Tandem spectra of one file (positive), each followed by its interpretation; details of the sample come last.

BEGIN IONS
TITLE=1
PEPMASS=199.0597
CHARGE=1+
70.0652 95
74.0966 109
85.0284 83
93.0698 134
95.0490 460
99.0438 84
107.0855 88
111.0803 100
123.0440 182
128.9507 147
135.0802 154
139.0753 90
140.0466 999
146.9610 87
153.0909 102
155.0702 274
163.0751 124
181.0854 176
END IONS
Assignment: Ion C9H11O5+, likely [M+H]+ of C9H10O5; structure open. (p = 0.95). Observed at 1.5 min.
Structure candidates for C9H10O5 [M+H]+, most likely first: Syringic acid, COc1cc(C(=O)O)cc(OC)c1O: 0.30; 3-Hydroxy-4,5-dimethoxybenzoic acid, COc1cc(C(=O)O)cc(O)c1OC: 0.24; not listed: 0.46
Peaks: 85.0284 = C4H5O2+; 93.0698 = C7H9+; 95.0490 = C6H7O+; 99.0438 = C5H7O2+; 111.0803 = C7H11O+; 123.0440 = C7H7O2+; 140.0466 = C7H8O3+•; 155.0702 = C8H11O3+

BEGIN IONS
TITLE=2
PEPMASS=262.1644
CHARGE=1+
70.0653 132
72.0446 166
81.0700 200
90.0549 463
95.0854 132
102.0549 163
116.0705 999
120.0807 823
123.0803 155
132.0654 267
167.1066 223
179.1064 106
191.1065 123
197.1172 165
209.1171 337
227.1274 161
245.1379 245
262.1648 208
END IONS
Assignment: Composition C12H24NO5+; not identified further. (p = 0.97). Observed at 1.7 min.
Peaks: 81.0700 = C6H9+; 95.0854 = C7H11+; 123.0803 = C8H11O+; 167.1066 = C10H15O2+; 179.1064 = C11H15O2+; 191.1065 = C12H15O2+; 197.1172 = C11H17O3+; 209.1171 = C12H17O3+; 227.1274 = C12H19O4+; 245.1379 = C12H21O5+; 262.1648 = C12H24NO5+ precursor

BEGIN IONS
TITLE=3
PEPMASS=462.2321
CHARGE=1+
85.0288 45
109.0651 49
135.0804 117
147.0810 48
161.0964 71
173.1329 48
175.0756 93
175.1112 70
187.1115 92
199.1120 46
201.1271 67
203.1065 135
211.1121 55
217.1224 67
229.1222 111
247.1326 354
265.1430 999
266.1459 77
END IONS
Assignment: Ion C21H36NO10+, likely [M+NH4]+ of C21H32O10; structure open. Class: Prenol lipids. (p = 0.99). Observed at 1.5 min.
Structure candidates for C21H32O10 [M+NH4]+, most likely first: dihydrophaseic acid 4-O-glucoside, CC(C=CC1(O)C2(C)COC1(C)CC(OC1OC(CO)C(O)C(O)C1O)C2)=CC(=O)O: 0.28; CC1C2(OC3OC(CO)C(O)C(O)C3O)CC34CC(=O)OC3(CC(O)C4C)C1(C)CO2: 0.05; not listed: 0.67
Peaks: 85.0288 = C4H5O2+; 109.0651 = C7H9O+; 135.0804 = C9H11O+; 147.0810 = C10H11O+; 161.0964 = C11H13O+; 173.1329 = C13H17+; 175.0756 = C11H11O2+; 175.1112 = C12H15O+; 187.1115 = C13H15O+; 199.1120 = C14H15O+; 201.1271 = C14H17O+; 203.1065 = C13H15O2+; 211.1121 = C15H15O+; 217.1224 = C14H17O2+; 229.1222 = C15H17O2+; 247.1326 = C15H19O3+; 265.1430 = C15H21O4+

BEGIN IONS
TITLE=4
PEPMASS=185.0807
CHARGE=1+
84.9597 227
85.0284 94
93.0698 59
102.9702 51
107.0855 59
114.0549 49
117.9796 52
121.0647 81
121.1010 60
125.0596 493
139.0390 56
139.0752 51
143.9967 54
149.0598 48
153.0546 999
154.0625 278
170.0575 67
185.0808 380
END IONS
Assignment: Composition C9H13O4+; not identified further. (p = 1.00). Observed at 1.7 min.
Peaks: 85.0284 = C4H5O2+; 93.0698 = C7H9+; 107.0855 = C8H11+; 121.0647 = C8H9O+; 125.0596 = C7H9O2+; 139.0390 = C7H7O3+; 139.0752 = C8H11O2+; 149.0598 = C9H9O2+; 153.0546 = C8H9O3+; 154.0625 = C8H10O3+•; 185.0808 = C9H13O4+ precursor

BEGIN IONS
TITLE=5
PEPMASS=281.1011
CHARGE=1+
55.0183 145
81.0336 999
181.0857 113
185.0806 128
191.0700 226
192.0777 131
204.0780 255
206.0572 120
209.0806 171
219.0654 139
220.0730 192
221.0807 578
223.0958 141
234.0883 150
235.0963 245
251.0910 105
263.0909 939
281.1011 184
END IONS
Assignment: Composition C14H17O6+; not identified further. (p = 0.99). Observed at 1.7 min.
Peaks: 55.0183 = C3H3O+; 81.0336 = C5H5O+; 181.0857 = C10H13O3+; 185.0806 = C9H13O4+; 191.0700 = C11H11O3+; 192.0777 = C11H12O3+•; 204.0780 = C12H12O3+•; 206.0572 = C11H10O4+•; 209.0806 = C11H13O4+; 219.0654 = C12H11O4+; 220.0730 = C12H12O4+•; 221.0807 = C12H13O4+; 223.0958 = C12H15O4+; 234.0883 = C13H14O4+•; 235.0963 = C13H15O4+; 251.0910 = C13H15O5+; 263.0909 = C14H15O5+; 281.1011 = C14H17O6+ precursor

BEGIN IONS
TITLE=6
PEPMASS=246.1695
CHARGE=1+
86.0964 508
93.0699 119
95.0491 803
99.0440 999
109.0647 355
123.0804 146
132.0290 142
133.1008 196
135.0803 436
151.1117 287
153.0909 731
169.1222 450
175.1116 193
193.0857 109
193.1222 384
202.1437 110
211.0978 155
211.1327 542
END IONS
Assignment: Composition C12H24NO4+; not identified further. (p = 1.00). Observed at 1.7 min.
Peaks: 93.0699 = C7H9+; 95.0491 = C6H7O+; 99.0440 = C5H7O2+; 109.0647 = C7H9O+; 123.0804 = C8H11O+; 133.1008 = C10H13+; 135.0803 = C9H11O+; 151.1117 = C10H15O+; 153.0909 = C9H13O2+; 169.1222 = C10H17O2+; 175.1116 = C12H15O+; 193.1222 = C12H17O2+; 202.1437 = C10H20NO3+; 211.1327 = C12H19O3+

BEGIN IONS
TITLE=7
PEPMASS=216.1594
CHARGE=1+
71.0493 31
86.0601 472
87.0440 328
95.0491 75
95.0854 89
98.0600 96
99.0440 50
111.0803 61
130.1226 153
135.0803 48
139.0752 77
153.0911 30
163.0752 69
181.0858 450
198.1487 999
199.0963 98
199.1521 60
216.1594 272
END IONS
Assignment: Ion C11H22NO3+, likely [M+H]+ of C11H21NO3; structure open. (p = 0.95). Observed at 1.7 min.
Peaks: 86.0601 = C4H8NO+; 87.0440 = C4H7O2+; 95.0491 = C6H7O+; 95.0854 = C7H11+; 98.0600 = C5H8NO+; 99.0440 = C5H7O2+; 111.0803 = C7H11O+; 130.1226 = C7H16NO+; 135.0803 = C9H11O+; 139.0752 = C8H11O2+; 198.1487 = C11H20NO2+; 216.1594 = C11H22NO3+ precursor

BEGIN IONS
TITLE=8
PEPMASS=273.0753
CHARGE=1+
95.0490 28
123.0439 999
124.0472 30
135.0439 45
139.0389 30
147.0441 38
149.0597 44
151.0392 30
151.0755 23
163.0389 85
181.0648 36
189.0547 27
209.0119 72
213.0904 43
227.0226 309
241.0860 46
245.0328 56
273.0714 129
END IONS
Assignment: Composition C15H13O5+; not identified further. (p = 0.97). Observed at 1.5 min.
Peaks: 123.0439 = C7H7O2+; 135.0439 = C8H7O2+; 149.0597 = C9H9O2+; 163.0389 = C9H7O3+

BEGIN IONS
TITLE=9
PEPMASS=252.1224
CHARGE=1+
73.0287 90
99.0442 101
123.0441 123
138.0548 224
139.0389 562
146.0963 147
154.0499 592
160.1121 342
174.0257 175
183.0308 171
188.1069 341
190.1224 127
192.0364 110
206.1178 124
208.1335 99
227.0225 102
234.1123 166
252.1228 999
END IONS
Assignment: Ion C13H18NO4+, likely [M+H]+ of C13H17NO4; structure open. (p = 0.84). Observed at 1.4 min.
Structure candidates for C13H17NO4 [M+H]+, most likely first: Paraphaeosphaeride B, CCCCCC1OC2=C(C(=O)N=C2)C(=O)C1(C)O: 0.08; CCC(C)=CC=C1C=C(C(=O)O)NC(C(=O)O)C1: 0.03; not listed: 0.89
Peaks: 73.0287 = C3H5O2+; 99.0442 = C5H7O2+; 123.0441 = C7H7O2+; 138.0548 = C7H8NO2+; 139.0389 = C7H7O3+; 146.0963 = C10H12N+; 154.0499 = C7H8NO3+; 160.1121 = C11H14N+; 188.1069 = C12H14NO+; 190.1224 = C12H16NO+; 206.1178 = C12H16NO2+; 208.1335 = C12H18NO2+; 234.1123 = C13H16NO3+; 252.1228 = C13H18NO4+ precursor

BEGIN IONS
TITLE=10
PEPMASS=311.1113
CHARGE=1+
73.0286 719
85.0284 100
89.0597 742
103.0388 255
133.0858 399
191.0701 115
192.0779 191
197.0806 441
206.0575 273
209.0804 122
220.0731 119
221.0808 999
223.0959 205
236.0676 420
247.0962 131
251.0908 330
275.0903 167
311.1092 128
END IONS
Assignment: Composition C15H19O7+; not identified further. (p = 0.99). Observed at 1.6 min.
Peaks: 73.0286 = C3H5O2+; 85.0284 = C4H5O2+; 89.0597 = C4H9O2+; 103.0388 = C4H7O3+; 133.0858 = C6H13O3+; 191.0701 = C11H11O3+; 192.0779 = C11H12O3+•; 197.0806 = C10H13O4+; 206.0575 = C11H10O4+•; 209.0804 = C11H13O4+; 220.0731 = C12H12O4+•; 221.0808 = C12H13O4+; 223.0959 = C12H15O4+; 236.0676 = C12H12O5+•; 247.0962 = C14H15O4+; 251.0908 = C13H15O5+; 275.0903 = C15H15O5+; 311.1092 = C15H19O7+ precursor

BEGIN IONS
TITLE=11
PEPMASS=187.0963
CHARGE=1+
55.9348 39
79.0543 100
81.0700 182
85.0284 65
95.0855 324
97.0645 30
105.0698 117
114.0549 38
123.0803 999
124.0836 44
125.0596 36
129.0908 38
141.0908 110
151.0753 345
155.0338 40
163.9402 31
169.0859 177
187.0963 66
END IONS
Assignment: Composition C9H15O4+; not identified further. (p = 1.00). Observed at 1.4 min.
Peaks: 79.0543 = C6H7+; 81.0700 = C6H9+; 85.0284 = C4H5O2+; 95.0855 = C7H11+; 105.0698 = C8H9+; 123.0803 = C8H11O+; 141.0908 = C8H13O2+; 151.0753 = C9H11O2+; 169.0859 = C9H13O3+; 187.0963 = C9H15O4+ precursor

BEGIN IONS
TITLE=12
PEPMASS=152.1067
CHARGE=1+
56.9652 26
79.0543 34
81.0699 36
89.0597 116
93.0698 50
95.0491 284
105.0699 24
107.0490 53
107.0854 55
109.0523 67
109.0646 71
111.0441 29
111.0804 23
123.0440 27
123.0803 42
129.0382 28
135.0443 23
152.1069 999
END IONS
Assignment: Ion C9H14NO+, likely [M+H]+ of C9H13NO; structure open. (p = 0.91). Observed at 1.5 min.
Peaks: 79.0543 = C6H7+; 81.0699 = C6H9+; 93.0698 = C7H9+; 95.0491 = C6H7O+; 105.0699 = C8H9+; 107.0490 = C7H7O+; 107.0854 = C8H11+; 109.0523 = C6H7NO+•; 109.0646 = C7H9O+; 111.0804 = C7H11O+; 123.0803 = C8H11O+; 152.1069 = C9H14NO+ precursor

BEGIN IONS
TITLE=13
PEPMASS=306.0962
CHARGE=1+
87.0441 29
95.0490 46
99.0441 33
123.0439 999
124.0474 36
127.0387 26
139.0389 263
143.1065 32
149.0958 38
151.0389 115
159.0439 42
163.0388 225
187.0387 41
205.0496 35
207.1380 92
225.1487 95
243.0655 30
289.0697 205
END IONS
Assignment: Ion C15H16NO6+, likely [M+NH4]+ of C15H12O6; structure open. (p = 0.71). Observed at 1.4 min.
Peaks: 95.0490 = C6H7O+; 123.0439 = C7H7O2+; 139.0389 = C7H7O3+; 151.0389 = C8H7O3+; 159.0439 = C10H7O2+; 163.0388 = C9H7O3+; 187.0387 = C11H7O3+; 289.0697 = C15H13O6+

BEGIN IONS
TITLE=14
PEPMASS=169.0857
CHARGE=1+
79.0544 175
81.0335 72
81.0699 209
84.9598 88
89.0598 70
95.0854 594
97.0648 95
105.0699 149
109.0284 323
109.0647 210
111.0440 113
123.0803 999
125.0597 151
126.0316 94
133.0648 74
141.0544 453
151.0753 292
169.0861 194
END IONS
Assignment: Composition C9H13O3+; not identified further. (p = 1.00). Observed at 1.3 min.
Peaks: 79.0544 = C6H7+; 81.0335 = C5H5O+; 81.0699 = C6H9+; 89.0598 = C4H9O2+; 95.0854 = C7H11+; 97.0648 = C6H9O+; 105.0699 = C8H9+; 109.0284 = C6H5O2+; 109.0647 = C7H9O+; 111.0440 = C6H7O2+; 123.0803 = C8H11O+; 125.0597 = C7H9O2+; 133.0648 = C9H9O+; 141.0544 = C7H9O3+; 151.0753 = C9H11O2+; 169.0861 = C9H13O3+ precursor

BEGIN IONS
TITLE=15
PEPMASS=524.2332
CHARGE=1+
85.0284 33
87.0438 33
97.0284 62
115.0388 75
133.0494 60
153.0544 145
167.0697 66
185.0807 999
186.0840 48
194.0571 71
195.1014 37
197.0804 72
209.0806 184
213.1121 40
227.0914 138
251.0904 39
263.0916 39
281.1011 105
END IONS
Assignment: Ion C22H38NO13+, likely [M+NH4]+ of C22H34O13; structure open. (p = 0.97). Observed at 1.6 min.
Peaks: 97.0284 = C5H5O2+; 115.0388 = C5H7O3+; 133.0494 = C5H9O4+; 153.0544 = C8H9O3+; 167.0697 = C9H11O3+; 185.0807 = C9H13O4+; 197.0804 = C10H13O4+; 209.0806 = C11H13O4+; 227.0914 = C11H15O5+; 281.1011 = C14H17O6+

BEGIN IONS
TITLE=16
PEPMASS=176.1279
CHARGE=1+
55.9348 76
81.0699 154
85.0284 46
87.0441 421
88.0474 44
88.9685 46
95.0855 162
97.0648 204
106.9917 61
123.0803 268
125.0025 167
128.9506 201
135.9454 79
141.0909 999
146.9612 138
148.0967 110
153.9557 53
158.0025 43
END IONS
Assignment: Ion C8H18NO3+, likely [M+NH4]+ of C8H14O3; structure open. (p = 0.97). Observed at 1.3 min.
Peaks: 81.0699 = C6H9+; 85.0284 = C4H5O2+; 87.0441 = C4H7O2+; 95.0855 = C7H11+; 97.0648 = C6H9O+; 123.0803 = C8H11O+; 141.0909 = C8H13O2+

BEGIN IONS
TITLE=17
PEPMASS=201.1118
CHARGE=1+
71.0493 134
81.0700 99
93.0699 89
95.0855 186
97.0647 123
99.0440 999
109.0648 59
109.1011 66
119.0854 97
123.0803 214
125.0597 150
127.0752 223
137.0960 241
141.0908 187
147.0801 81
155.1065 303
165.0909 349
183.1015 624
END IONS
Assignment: Ion C10H17O4+, likely [M+H]+ of C10H16O4; structure open. (p = 0.91). Observed at 1.5 min.
Structure candidates for C10H16O4 [M+H]+, most likely first: 6,9-dioxo-decanoic acid, CC(=O)CCC(=O)CCCCC(=O)O: 0.31; not listed: 0.69
Peaks: 71.0493 = C4H7O+; 81.0700 = C6H9+; 93.0699 = C7H9+; 95.0855 = C7H11+; 97.0647 = C6H9O+; 99.0440 = C5H7O2+; 109.0648 = C7H9O+; 109.1011 = C8H13+; 119.0854 = C9H11+; 123.0803 = C8H11O+; 125.0597 = C7H9O2+; 127.0752 = C7H11O2+; 137.0960 = C9H13O+; 141.0908 = C8H13O2+; 147.0801 = C10H11O+; 155.1065 = C9H15O2+; 165.0909 = C10H13O2+; 183.1015 = C10H15O3+

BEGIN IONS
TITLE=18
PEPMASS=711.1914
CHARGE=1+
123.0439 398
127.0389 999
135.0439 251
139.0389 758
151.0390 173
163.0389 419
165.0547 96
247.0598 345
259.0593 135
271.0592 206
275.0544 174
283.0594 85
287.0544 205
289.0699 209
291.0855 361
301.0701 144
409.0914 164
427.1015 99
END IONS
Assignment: Ion C35H35O16+, likely [M+H]+ of C35H34O16; structure open. (p = 0.97). Observed at 1.5 min.
Structure candidates for C35H34O16 [M+H]+, most likely first: Oc1cc(O)c2c(c1)OC(c1ccc(O)c(O)c1)C(OC1OCC(O)C(O)C1O)C2c1c(O)cc(O)c2c1OC(c1ccc(O)c(O)c1)C(O)C2 (in silico): 0.16; Oc1cc(O)c2c(c1)OC(c1ccc(O)c(O)c1)C(O)C2c1c(OC2OCC(O)C(O)C2O)cc(O)c2c1OC(c1ccc(O)c(O)c1)C(O)C2: 0.06; not listed: 0.78
Peaks: 123.0439 = C7H7O2+; 127.0389 = C6H7O3+; 135.0439 = C8H7O2+; 139.0389 = C7H7O3+; 151.0390 = C8H7O3+; 163.0389 = C9H7O3+; 165.0547 = C9H9O3+; 247.0598 = C13H11O5+; 259.0593 = C14H11O5+; 271.0592 = C15H11O5+; 275.0544 = C14H11O6+; 283.0594 = C16H11O5+; 287.0544 = C15H11O6+; 289.0699 = C15H13O6+; 291.0855 = C15H15O6+; 301.0701 = C16H13O6+; 409.0914 = C22H17O8+; 427.1015 = C22H19O9+

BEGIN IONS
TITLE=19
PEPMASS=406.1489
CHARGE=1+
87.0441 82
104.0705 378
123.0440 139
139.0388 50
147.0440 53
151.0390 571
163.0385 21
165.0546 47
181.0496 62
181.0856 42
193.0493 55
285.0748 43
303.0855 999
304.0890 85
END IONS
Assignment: Ion C20H24NO8+, likely [M+H]+ of C20H23NO8; structure open. Class: Flavonoids. (p = 0.95). Observed at 1.3 min.
Structure candidates for C20H23NO8 [M+H]+, most likely first: O=C(O)CCCNCc1c(O)cc(O)c2c1OC(c1ccc(O)c(O)c1)C(O)C2 (in silico): 0.20; not listed: 0.80
Peaks: 87.0441 = C4H7O2+; 104.0705 = C4H10NO2+; 123.0440 = C7H7O2+; 139.0388 = C7H7O3+; 147.0440 = C9H7O2+; 151.0390 = C8H7O3+; 165.0546 = C9H9O3+; 181.0496 = C9H9O4+; 181.0856 = C10H13O3+; 193.0493 = C10H9O4+; 285.0748 = C16H13O5+; 303.0855 = C16H15O6+

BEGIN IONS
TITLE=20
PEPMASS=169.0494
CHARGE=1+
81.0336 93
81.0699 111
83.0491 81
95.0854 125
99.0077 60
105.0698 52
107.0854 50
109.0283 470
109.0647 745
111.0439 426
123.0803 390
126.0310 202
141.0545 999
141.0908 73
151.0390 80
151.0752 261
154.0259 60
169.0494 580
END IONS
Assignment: Composition C8H9O4+; not identified further. (p = 1.00). Observed at 1.5 min.
Peaks: 81.0336 = C5H5O+; 81.0699 = C6H9+; 83.0491 = C5H7O+; 99.0077 = C4H3O3+; 109.0283 = C6H5O2+; 111.0439 = C6H7O2+; 126.0310 = C6H6O3+•; 141.0545 = C7H9O3+; 151.0390 = C8H7O3+; 169.0494 = C8H9O4+ precursor

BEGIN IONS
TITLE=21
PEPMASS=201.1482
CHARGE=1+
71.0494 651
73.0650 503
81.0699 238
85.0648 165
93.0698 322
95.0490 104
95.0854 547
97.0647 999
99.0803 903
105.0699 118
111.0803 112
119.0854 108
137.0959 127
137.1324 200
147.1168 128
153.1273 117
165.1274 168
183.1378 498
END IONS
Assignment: Composition C11H21O3+; not identified further. (p = 1.00). Observed at 1.8 min.
Peaks: 71.0494 = C4H7O+; 73.0650 = C4H9O+; 81.0699 = C6H9+; 85.0648 = C5H9O+; 93.0698 = C7H9+; 95.0490 = C6H7O+; 95.0854 = C7H11+; 97.0647 = C6H9O+; 99.0803 = C6H11O+; 105.0699 = C8H9+; 111.0803 = C7H11O+; 119.0854 = C9H11+; 137.0959 = C9H13O+; 137.1324 = C10H17+; 147.1168 = C11H15+; 153.1273 = C10H17O+; 165.1274 = C11H17O+; 183.1378 = C11H19O2+

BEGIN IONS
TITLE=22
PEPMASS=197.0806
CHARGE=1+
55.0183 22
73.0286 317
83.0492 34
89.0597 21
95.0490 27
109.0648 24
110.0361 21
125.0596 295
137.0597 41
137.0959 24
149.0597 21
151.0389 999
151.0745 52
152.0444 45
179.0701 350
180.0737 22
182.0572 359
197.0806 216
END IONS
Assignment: Composition C10H13O4+; not identified further. (p = 1.00). Observed at 1.6 min.
Peaks: 73.0286 = C3H5O2+; 125.0596 = C7H9O2+; 137.0597 = C8H9O2+; 151.0389 = C8H7O3+; 151.0745 = C9H11O2+; 179.0701 = C10H11O3+; 182.0572 = C9H10O4+•; 197.0806 = C10H13O4+ precursor

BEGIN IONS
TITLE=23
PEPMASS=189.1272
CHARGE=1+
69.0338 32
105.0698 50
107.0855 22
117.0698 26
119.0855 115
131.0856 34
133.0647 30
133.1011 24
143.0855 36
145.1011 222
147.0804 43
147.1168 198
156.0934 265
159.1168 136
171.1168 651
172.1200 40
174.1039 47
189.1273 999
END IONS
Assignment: Composition C13H17O+; not identified further. (p = 1.00). Observed at 1.7 min.
Peaks: 69.0338 = C4H5O+; 105.0698 = C8H9+; 117.0698 = C9H9+; 119.0855 = C9H11+; 131.0856 = C10H11+; 133.0647 = C9H9O+; 143.0855 = C11H11+; 145.1011 = C11H13+; 147.0804 = C10H11O+; 147.1168 = C11H15+; 156.0934 = C12H12+•; 159.1168 = C12H15+; 171.1168 = C13H15+; 189.1273 = C13H17O+ precursor

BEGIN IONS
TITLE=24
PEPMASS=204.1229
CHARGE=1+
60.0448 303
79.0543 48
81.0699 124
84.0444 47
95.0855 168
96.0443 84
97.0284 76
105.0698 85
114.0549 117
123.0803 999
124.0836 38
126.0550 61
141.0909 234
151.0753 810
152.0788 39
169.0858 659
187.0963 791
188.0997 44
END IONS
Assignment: Composition C9H18NO4+; not identified further. (p = 1.00). Observed at 1.7 min.
Peaks: 79.0543 = C6H7+; 81.0699 = C6H9+; 95.0855 = C7H11+; 97.0284 = C5H5O2+; 105.0698 = C8H9+; 123.0803 = C8H11O+; 141.0909 = C8H13O2+; 151.0753 = C9H11O2+; 169.0858 = C9H13O3+; 187.0963 = C9H15O4+

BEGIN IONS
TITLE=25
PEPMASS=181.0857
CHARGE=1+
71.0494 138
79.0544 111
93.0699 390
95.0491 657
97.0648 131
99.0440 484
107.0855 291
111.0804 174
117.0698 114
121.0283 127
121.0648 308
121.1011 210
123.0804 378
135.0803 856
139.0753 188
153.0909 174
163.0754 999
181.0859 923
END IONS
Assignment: Composition C10H13O3+; not identified further. (p = 1.00). Observed at 1.7 min.
Peaks: 71.0494 = C4H7O+; 79.0544 = C6H7+; 93.0699 = C7H9+; 95.0491 = C6H7O+; 97.0648 = C6H9O+; 99.0440 = C5H7O2+; 107.0855 = C8H11+; 111.0804 = C7H11O+; 117.0698 = C9H9+; 121.0283 = C7H5O2+; 121.0648 = C8H9O+; 123.0804 = C8H11O+; 135.0803 = C9H11O+; 139.0753 = C8H11O2+; 153.0909 = C9H13O2+; 163.0754 = C10H11O2+; 181.0859 = C10H13O3+ precursor

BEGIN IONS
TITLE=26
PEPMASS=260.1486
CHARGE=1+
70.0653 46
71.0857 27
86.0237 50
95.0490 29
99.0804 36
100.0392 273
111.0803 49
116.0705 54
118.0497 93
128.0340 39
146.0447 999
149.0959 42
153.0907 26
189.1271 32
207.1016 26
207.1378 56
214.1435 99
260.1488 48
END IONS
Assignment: Ion C12H22NO5+, likely [M+H]+ of C12H21NO5; structure open. Class: Carboxylic acids and derivatives. (p = 0.92). Observed at 1.8 min.
Peaks: 70.0653 = C4H8N+; 86.0237 = C3H4NO2+; 100.0392 = C4H6NO2+; 111.0803 = C7H11O+; 116.0705 = C5H10NO2+; 118.0497 = C4H8NO3+; 146.0447 = C5H8NO4+; 149.0959 = C10H13O+; 214.1435 = C11H20NO3+; 260.1488 = C12H22NO5+ precursor

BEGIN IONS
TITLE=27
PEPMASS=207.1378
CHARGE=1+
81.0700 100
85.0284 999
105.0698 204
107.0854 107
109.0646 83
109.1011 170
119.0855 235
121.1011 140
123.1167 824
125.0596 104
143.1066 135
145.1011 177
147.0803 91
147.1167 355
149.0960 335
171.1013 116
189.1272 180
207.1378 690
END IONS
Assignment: Composition C13H19O2+; not identified further. (p = 1.00). Observed at 1.7 min.
Peaks: 81.0700 = C6H9+; 85.0284 = C4H5O2+; 105.0698 = C8H9+; 107.0854 = C8H11+; 109.0646 = C7H9O+; 109.1011 = C8H13+; 119.0855 = C9H11+; 121.1011 = C9H13+; 123.1167 = C9H15+; 125.0596 = C7H9O2+; 143.1066 = C8H15O2+; 145.1011 = C11H13+; 147.0803 = C10H11O+; 147.1167 = C11H15+; 149.0960 = C10H13O+; 189.1272 = C13H17O+; 207.1378 = C13H19O2+ precursor

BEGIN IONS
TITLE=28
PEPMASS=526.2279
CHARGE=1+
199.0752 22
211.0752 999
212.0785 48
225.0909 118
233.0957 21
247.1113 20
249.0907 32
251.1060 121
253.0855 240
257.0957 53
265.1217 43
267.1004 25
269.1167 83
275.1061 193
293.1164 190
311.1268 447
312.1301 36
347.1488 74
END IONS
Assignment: Ion C25H36NO11+, likely [M+NH4]+ of C25H32O11; structure open. Class: Diarylheptanoids. (p = 0.96). Observed at 1.7 min.
Peaks: 211.0752 = C14H11O2+; 225.0909 = C15H13O2+; 251.1060 = C17H15O2+; 253.0855 = C16H13O3+; 257.0957 = C19H13O+; 265.1217 = C18H17O2+; 269.1167 = C17H17O3+; 275.1061 = C19H15O2+; 347.1488 = C19H23O6+

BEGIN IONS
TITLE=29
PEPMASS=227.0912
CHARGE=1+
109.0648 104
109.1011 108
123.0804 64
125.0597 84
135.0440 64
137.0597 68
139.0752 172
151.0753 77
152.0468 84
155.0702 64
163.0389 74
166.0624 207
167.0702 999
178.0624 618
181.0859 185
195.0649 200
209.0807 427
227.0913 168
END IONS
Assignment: Ion C11H15O5+, likely [M+H]+ of C11H14O5; structure open. (p = 0.84). Observed at 1.6 min.
Peaks: 109.0648 = C7H9O+; 109.1011 = C8H13+; 123.0804 = C8H11O+; 125.0597 = C7H9O2+; 135.0440 = C8H7O2+; 137.0597 = C8H9O2+; 139.0752 = C8H11O2+; 151.0753 = C9H11O2+; 155.0702 = C8H11O3+; 163.0389 = C9H7O3+; 166.0624 = C9H10O3+•; 167.0702 = C9H11O3+; 178.0624 = C10H10O3+•; 181.0859 = C10H13O3+; 195.0649 = C10H11O4+; 209.0807 = C11H13O4+; 227.0913 = C11H15O5+ precursor

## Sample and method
Source given for the study: environmental samples
Instrument: Q Exactive
Preparation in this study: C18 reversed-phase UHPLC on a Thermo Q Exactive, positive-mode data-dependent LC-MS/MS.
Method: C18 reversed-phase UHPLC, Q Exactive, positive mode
Dataset: EMP 500 Metabolomics
